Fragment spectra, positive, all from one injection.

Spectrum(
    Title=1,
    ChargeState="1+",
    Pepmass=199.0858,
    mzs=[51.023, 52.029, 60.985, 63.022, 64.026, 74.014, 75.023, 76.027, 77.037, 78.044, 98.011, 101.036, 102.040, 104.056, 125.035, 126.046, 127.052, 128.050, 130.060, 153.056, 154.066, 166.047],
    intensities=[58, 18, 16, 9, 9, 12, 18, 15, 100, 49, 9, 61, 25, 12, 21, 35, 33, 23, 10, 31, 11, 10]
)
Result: Composition C12H11N2O+; not identified further. Another ion of the same compound would help confirm this. Observed at 1.0 min.
Peaks: 51.023 = C4H3+; 63.022 = C5H3+; 77.037 = C6H5+; 128.050 = C9H6N+

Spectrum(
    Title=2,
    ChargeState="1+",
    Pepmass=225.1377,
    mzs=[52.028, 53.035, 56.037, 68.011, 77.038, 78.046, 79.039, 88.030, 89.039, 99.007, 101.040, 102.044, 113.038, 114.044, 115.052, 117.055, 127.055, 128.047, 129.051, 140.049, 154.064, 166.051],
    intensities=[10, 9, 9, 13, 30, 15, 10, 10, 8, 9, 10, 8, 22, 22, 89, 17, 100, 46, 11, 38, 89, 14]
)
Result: C15H17N2+; most likely C15H16N2 as [M+H]+. No structure assigned. Observed at 1.4 min.
Peaks: 77.038 = C6H5+; 89.039 = C7H5+; 113.038 = C9H5+; 115.052 = C9H7+; 127.055 = C10H7+; 140.049 = C10H6N+; 154.064 = C11H8N+
Structure candidates for C15H16N2 [M+H]+, most likely first: 1-butyl-9H-pyrido[3,4-b]indole, CCCCc1nccc2c1[nH]c1ccccc12: 23%; 1-(2-methylpropyl)-9H-pyrido[3,4-b]indole, CC(C)Cc1nccc2c1[nH]c1ccccc12: 17%; none of these: 60%

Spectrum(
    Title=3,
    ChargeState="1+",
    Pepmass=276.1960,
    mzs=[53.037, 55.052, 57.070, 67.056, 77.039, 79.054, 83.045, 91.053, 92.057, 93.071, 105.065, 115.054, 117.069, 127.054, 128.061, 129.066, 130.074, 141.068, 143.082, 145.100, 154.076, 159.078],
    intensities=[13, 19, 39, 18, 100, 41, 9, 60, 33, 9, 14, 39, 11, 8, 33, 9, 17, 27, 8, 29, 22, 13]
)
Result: Composition C17H26NO2+; not identified further. Observed at 2.3 min.
Peaks: 53.037 = C4H5+; 57.070 = C4H9+; 77.039 = C6H5+; 79.054 = C6H7+; 91.053 = C7H7+; 93.071 = C7H9+; 115.054 = C9H7+; 117.069 = C9H9+; 127.054 = C10H7+; 145.100 = C11H13+

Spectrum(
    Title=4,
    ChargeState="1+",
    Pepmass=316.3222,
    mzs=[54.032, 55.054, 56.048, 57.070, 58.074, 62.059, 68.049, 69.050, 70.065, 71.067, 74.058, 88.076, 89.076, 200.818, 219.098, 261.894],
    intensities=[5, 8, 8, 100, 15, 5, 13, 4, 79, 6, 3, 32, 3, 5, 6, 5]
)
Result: Composition C19H42NO2+; not identified further. Likely class: Fatty Acyls. Observed at 2.3 min.
Peaks: 55.054 = C4H7+; 57.070 = C4H9+

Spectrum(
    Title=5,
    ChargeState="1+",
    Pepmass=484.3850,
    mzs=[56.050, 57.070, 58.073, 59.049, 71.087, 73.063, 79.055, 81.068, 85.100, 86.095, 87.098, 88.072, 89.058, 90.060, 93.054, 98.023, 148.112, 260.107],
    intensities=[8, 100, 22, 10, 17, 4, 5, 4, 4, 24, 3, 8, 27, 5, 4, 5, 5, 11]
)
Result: Composition C24H54NO8+; not identified further. Likely class: Organooxygen compounds. Observed at 2.3 min.
Peaks: 57.070 = C4H9+; 59.049 = C3H7O+; 79.055 = C6H7+; 81.068 = C6H9+; 89.058 = C4H9O2+; 93.054 = C3H9O3+

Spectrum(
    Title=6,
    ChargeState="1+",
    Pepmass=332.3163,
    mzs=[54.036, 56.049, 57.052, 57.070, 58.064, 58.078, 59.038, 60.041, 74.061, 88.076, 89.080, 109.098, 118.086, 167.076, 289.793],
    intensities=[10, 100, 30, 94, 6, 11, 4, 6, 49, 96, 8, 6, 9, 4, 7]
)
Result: Composition C19H42NO3+; not identified further. Likely class: Organonitrogen compounds. Observed at 2.3 min.
Peaks: 56.049 = C3H6N+; 57.070 = C4H9+; 58.064 = C3H8N+; 74.061 = C3H8NO+; 88.076 = C4H10NO+; 118.086 = C5H12NO2+
Structure candidates for C19H41NO3 [M+H]+, most likely first: CCCCCCCCCCCCCCC[N+]([O-])(CCO)CCO (in silico): 13%; 2-[3-dodecoxypropyl(2-hydroxyethyl)amino]ethanol, CCCCCCCCCCCCOCCCN(CCO)CCO: 4%; CCCCCCCCCCCCCCOCN(CCO)CCO (in silico): 3%; none of these: 80%

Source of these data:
Source: Antarctic bacteria
Acquired on: Agilent QTOF
Medium: ISP4
Title: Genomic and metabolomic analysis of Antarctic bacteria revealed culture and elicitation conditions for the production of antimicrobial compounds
